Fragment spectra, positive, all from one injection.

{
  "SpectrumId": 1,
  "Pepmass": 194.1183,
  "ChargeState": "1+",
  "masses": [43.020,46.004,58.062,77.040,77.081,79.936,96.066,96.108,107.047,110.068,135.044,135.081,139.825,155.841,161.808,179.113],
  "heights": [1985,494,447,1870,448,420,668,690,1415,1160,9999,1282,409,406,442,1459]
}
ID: The ion is C11H16NO2+. Confidence 0.99. Retention 385 s.
Assigned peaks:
- 135.044 C8H7O2+ (C3H9N lost)

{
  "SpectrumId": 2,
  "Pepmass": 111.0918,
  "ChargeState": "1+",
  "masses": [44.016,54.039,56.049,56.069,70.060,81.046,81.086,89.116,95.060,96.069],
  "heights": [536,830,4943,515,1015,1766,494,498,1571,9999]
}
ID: The ion is C6H11N2+. Confidence 1.00. Retention 450 s.
Assigned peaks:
- 95.060 C5H7N2+ (CH4 lost)
- 56.049 C3H6N+ (C3H5N lost)

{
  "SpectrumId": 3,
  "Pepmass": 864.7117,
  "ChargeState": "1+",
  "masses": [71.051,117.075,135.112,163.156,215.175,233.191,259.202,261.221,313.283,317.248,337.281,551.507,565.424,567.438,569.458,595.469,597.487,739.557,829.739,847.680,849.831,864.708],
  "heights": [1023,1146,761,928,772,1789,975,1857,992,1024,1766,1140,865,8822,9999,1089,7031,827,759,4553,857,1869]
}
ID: [M+NH4]+ of TG 52:8, C55H90O6 (rule-based lipid annotation). Sum composition; the individual chains are not resolved. Retention 519 s.
Assigned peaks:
- 864.708 C55H94NO6+ (precursor)
- 847.680 C55H91O6+ (NH3 lost)
- 597.487 C39H65O4+
- 595.469 C39H63O4+
- 569.458 C37H61O4+
- 567.438 C37H59O4+
- 565.424 C37H57O4+
- 551.507 C38H65NO+•
- 317.248 C21H33O2+
- 261.221 C18H29O+

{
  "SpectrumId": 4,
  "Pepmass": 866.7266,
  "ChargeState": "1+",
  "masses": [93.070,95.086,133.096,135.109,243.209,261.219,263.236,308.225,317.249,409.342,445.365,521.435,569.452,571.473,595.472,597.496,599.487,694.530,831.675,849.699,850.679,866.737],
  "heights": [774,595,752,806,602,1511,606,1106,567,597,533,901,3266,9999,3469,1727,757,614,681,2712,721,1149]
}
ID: [M+NH4]+ of TG 52:7, C55H92O6 (rule-based lipid annotation). Only the total of carbons and double bonds is known. Retention 540 s.
Assigned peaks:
- 595.472 C39H63O4+
- 571.473 C37H63O4+
- 521.435 C36H57O2+
- 445.365 C29H49O3+
- 263.236 C18H31O+
- 243.209 C18H27+
- 95.086 C7H11+
- 93.070 C7H9+

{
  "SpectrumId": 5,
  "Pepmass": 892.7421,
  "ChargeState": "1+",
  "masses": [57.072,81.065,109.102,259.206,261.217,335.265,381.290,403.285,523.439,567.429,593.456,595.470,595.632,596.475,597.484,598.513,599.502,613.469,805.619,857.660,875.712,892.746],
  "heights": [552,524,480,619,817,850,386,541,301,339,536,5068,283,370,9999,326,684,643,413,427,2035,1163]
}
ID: [M+NH4]+ of TG 54:8, C57H94O6 (rule-based lipid annotation). Sum composition; the individual chains are not resolved. Retention 553 s.
Assigned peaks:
- 892.746 C57H98NO6+ (precursor)
- 875.712 C57H95O6+ (NH3 lost)
- 599.502 C39H67O4+
- 597.484 C39H65O4+
- 595.470 C39H63O4+
- 593.456 C39H61O4+
- 403.285 C25H39O4+

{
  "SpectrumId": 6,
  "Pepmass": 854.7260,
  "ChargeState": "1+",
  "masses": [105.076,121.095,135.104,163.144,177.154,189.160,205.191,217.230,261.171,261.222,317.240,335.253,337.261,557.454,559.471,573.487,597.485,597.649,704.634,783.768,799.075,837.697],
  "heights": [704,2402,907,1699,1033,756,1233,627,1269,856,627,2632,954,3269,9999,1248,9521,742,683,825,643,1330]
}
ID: [M+NH4]+ of TG 51:6, C54H92O6 (rule-based lipid annotation). Only the total of carbons and double bonds is known. Retention 560 s.
Assigned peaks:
- 837.697 C54H93O6+ (NH3 lost)
- 704.634 C48H82NO2+
- 597.485 C39H65O4+
- 573.487 C37H65O4+
- 559.471 C36H63O4+
- 557.454 C36H61O4+
- 261.222 C18H29O+
- 261.171 C16H23NO2+•

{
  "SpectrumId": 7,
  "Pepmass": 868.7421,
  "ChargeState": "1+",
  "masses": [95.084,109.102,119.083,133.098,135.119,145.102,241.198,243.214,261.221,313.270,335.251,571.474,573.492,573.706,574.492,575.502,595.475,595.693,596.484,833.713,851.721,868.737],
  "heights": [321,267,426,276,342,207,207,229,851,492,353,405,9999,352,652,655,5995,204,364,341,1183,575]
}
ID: triacylglycerol; TG 52:6; C55H94O6; [M+NH4]+. Retention 573 s.
Assigned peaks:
- 868.737 C55H98NO6+ (precursor)
- 575.502 C37H67O4+
- 261.221 C18H29O+

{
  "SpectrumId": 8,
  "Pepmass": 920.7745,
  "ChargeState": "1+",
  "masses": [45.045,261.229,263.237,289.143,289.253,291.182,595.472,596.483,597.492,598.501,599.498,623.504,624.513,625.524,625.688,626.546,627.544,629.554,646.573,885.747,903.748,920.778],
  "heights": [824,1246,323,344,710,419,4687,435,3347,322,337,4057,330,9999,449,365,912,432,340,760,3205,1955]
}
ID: The ion is C59H102NO6+. Confidence 0.96. Retention 573 s.
Assigned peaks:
- 920.778 C59H102NO6+ (precursor)
- 623.504 C41H67O4+
- 595.472 C39H63O4+
- 289.253 C20H33O+

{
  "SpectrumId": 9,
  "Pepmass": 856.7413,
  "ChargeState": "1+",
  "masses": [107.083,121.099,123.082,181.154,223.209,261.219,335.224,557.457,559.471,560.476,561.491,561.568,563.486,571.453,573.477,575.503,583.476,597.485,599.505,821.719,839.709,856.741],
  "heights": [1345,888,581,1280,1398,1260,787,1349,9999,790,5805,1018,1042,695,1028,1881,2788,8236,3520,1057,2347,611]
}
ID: Lipid: TG 51:5 (C54H94O6, [M+NH4]+). Retention 579 s.
Assigned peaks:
- 856.741 C54H98NO6+ (precursor)
- 839.709 C54H95O6+ (NH3 lost)
- 597.485 C39H65O4+
- 575.503 C37H67O4+
- 573.477 C36H63NO4+•
- 559.471 C36H63O4+
- 557.457 C36H61O4+
- 261.219 C18H29O+

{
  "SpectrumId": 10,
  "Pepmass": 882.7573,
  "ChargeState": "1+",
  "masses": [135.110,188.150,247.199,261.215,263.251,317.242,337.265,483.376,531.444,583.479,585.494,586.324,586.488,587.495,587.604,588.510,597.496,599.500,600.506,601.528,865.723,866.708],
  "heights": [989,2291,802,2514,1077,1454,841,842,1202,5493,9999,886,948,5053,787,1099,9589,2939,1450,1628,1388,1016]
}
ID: The ion is C56H100NO6+. Confidence 0.98. Retention 581 s.
Assigned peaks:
- 865.723 C56H97O6+ (NH3 lost)
- 599.500 C39H67O4+
- 588.510 C38H68O4+•

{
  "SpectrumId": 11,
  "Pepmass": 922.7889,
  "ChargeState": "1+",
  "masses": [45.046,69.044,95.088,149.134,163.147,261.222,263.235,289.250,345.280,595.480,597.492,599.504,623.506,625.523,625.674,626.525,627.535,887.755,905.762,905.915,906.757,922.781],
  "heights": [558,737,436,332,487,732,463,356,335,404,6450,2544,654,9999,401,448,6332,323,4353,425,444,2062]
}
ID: Level 3: TG 56:7 | C59H100O6 | [M+NH4]+. Retention 594 s.
Assigned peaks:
- 922.781 C59H104NO6+ (precursor)
- 906.757 C58H100NO6+ (CH4 lost)
- 627.535 C41H71O4+
- 599.504 C39H67O4+
- 261.222 C18H29O+
- 163.147 C12H19+

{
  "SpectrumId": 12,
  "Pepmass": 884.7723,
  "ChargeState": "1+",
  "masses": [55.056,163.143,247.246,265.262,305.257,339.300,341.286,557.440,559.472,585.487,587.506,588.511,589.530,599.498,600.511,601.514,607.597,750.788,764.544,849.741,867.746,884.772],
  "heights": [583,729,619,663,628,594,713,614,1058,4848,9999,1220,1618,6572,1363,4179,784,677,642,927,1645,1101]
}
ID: triacylglycerol; TG 53:5; C56H98O6; [M+NH4]+. Retention 603 s.
Assigned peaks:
- 884.772 C56H102NO6+ (precursor)
- 600.511 C39H68O4+•
- 585.487 C38H65O4+
- 559.472 C36H63O4+

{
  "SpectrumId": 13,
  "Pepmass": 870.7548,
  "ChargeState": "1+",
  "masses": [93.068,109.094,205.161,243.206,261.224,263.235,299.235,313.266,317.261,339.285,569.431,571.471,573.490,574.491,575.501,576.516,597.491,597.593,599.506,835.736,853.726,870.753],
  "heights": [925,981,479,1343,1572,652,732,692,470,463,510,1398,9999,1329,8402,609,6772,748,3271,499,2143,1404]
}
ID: Lipid: TG 52:5 (C55H96O6, [M+NH4]+). Retention 604 s.
Assigned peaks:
- 870.753 C55H100NO6+ (precursor)
- 853.726 C55H97O6+ (NH3 lost)
- 575.501 C37H67O4+
- 571.471 C37H63O4+
- 299.235 C21H31O+

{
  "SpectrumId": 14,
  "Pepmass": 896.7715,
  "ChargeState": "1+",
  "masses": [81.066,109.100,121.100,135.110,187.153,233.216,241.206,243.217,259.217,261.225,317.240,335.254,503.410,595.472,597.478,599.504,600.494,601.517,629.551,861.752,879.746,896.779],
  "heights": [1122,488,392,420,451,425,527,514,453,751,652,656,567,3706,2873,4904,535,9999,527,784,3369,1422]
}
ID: triacylglycerol; TG 54:6; C57H98O6; [M+NH4]+. Sum composition; the individual chains are not resolved. Retention 607 s.
Assigned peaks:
- 629.551 C41H73O4+
- 601.517 C39H69O4+
- 599.504 C39H67O4+
- 595.472 C39H63O4+
- 503.410 C32H55O4+
- 109.100 C8H13+

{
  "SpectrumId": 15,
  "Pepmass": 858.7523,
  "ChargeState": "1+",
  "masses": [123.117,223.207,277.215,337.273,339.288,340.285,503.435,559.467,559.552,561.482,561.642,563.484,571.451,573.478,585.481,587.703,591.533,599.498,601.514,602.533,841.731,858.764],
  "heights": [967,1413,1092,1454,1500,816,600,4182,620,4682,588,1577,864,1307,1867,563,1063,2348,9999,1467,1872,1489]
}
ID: Level 3: TG 51:4 | C54H96O6 | [M+NH4]+. Sum composition; the individual chains are not resolved. Retention 609 s.
Assigned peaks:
- 602.533 C35H72NO6+
- 591.533 C38H71O4+
- 340.285 C20H38NO3+
- 339.288 C21H39O3+
- 337.273 C21H37O3+
- 277.215 C18H29O2+
- 123.117 C9H15+

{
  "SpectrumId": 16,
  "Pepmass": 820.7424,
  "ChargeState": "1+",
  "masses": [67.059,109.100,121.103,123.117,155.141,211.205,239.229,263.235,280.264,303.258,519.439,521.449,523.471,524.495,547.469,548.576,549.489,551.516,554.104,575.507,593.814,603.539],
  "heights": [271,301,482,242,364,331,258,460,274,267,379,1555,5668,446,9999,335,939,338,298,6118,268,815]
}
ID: triacylglycerol; TG 48:2; C51H94O6; [M+NH4]+. Retention 610 s.
Assigned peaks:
- 549.489 C35H65O4+
- 547.469 C35H63O4+
- 523.471 C33H63O4+

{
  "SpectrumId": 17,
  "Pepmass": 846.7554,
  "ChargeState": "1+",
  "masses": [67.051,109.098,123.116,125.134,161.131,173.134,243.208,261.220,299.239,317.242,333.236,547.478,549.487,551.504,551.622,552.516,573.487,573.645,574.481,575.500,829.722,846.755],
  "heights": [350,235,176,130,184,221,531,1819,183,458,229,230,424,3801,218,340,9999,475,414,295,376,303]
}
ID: Level 3: TG 50:3 | C53H96O6 | [M+NH4]+. Only the total of carbons and double bonds is known. Retention 617 s.
Assigned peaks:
- 846.755 C53H100NO6+ (precursor)
- 574.481 C36H64NO4+
- 573.487 C37H65O4+
- 551.504 C35H67O4+
- 549.487 C35H65O4+
- 261.220 C18H29O+

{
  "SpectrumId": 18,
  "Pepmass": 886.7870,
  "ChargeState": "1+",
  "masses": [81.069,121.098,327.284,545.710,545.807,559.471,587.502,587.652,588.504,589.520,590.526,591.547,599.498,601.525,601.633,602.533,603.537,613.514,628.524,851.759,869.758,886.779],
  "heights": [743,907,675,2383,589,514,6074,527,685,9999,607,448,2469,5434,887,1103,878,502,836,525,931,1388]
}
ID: The ion is C56H104NO6+. Confidence 1.00. Retention 625 s.
Assigned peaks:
- 886.779 C56H104NO6+ (precursor)
- 869.758 C56H101O6+ (NH3 lost)
- 602.533 C35H72NO6+
- 589.520 C38H69O4+
- 587.502 C38H67O4+
- 559.471 C36H63O4+

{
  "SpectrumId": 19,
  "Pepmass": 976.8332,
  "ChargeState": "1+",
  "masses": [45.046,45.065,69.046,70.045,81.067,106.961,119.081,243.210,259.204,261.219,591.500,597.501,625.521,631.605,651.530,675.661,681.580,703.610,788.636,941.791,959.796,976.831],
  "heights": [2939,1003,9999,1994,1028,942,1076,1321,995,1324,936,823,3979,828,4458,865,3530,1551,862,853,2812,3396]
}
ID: [M+NH4]+ of TG 60:8, C63H106O6 (rule-based lipid annotation). Sum composition; the individual chains are not resolved. Retention 627 s.
Assigned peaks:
- 976.831 C63H110NO6+ (precursor)
- 941.791 C63H105O5+ (H2O + NH3 lost)
- 703.610 C44H81NO5+•
- 681.580 C45H77O4+
- 675.661 C45H87O3+
- 259.204 C18H27O+
- 243.210 C18H27+

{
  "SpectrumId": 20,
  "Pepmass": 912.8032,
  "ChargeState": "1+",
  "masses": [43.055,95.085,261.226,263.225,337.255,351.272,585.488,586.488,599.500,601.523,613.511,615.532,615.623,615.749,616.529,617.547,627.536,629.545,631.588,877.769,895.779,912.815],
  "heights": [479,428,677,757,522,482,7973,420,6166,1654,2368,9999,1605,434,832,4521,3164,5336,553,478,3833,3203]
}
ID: Level 3: TG 55:5 | C58H102O6 | [M+NH4]+. Sum composition; the individual chains are not resolved. Retention 629 s.
Assigned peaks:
- 627.536 C41H71O4+
- 617.547 C40H73O4+
- 616.529 C39H70NO4+
- 615.532 C40H71O4+
- 599.500 C39H67O4+
- 585.488 C38H65O4+
- 95.085 C7H11+
- 43.055 C3H7+

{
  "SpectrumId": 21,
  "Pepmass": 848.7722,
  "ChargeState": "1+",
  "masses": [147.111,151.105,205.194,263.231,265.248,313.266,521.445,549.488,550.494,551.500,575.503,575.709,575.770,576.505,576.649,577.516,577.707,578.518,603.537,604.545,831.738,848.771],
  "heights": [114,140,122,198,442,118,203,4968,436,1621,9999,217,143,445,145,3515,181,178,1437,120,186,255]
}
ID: Lipid: TG 50:2 (C53H98O6, [M+NH4]+). Retention 632 s.
Assigned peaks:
- 848.771 C53H102NO6+ (precursor)
- 577.516 C37H69O4+
- 575.503 C37H67O4+
- 551.500 C35H67O4+
- 549.488 C35H65O4+

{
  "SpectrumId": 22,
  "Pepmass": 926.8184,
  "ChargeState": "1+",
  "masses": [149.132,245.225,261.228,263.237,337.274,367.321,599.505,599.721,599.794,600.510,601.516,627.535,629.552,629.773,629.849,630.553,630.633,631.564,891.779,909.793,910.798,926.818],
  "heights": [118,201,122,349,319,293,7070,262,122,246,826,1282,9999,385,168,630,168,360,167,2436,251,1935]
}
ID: Level 3: TG 56:5 | C59H104O6 | [M+NH4]+. Sum composition; the individual chains are not resolved. Retention 637 s.
Assigned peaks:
- 926.818 C59H108NO6+ (precursor)
- 627.535 C41H71O4+
- 601.516 C39H69O4+
- 599.505 C39H67O4+

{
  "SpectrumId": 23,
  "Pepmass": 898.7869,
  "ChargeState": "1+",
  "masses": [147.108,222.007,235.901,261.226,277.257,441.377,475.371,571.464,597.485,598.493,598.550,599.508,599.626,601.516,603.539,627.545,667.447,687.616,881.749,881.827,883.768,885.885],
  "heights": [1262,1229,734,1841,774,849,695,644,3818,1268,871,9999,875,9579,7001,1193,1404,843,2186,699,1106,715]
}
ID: The ion is C57H104NO6+. Confidence 1.00. Retention 639 s.
Assigned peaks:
- 601.516 C39H69O4+
- 598.493 C39H66O4+•
- 597.485 C39H65O4+

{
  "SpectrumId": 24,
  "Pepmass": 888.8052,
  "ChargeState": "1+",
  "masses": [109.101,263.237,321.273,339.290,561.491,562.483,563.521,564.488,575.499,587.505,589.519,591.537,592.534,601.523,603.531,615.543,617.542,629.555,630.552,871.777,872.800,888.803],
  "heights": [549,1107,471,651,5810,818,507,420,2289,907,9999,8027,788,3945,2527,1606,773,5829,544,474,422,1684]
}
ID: The ion is C56H106NO6+. Confidence 0.99. Retention 647 s.
Assigned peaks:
- 888.803 C56H106NO6+ (precursor)
- 603.531 C39H71O4+
- 589.519 C38H69O4+
- 562.483 C35H64NO4+
- 339.290 C21H39O3+
- 263.237 C18H31O+
- 109.101 C8H13+

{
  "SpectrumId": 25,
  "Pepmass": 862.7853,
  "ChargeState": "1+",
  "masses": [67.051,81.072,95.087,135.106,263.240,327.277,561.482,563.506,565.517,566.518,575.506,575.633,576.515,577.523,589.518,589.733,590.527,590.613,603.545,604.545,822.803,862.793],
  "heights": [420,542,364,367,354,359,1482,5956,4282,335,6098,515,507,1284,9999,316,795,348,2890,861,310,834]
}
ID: The ion is best explained as C54H104NO6+. Retention 649 s.
Assigned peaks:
- 862.793 C54H104NO6+ (precursor)
- 589.518 C38H69O4+
- 565.517 C36H69O4+

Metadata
Source: Arabidopsis thaliana
Genotype: transgenic line 133 (introduced gene)
Method: Q-TOF positive MS/MS
Dataset: Metabolomics Workbench ST000320 - GNPS - Single treatment gene impact on Arabidopsis metabolites
Tags: Metabolomics Workbench, ST000320, Metabolomics
MassIVE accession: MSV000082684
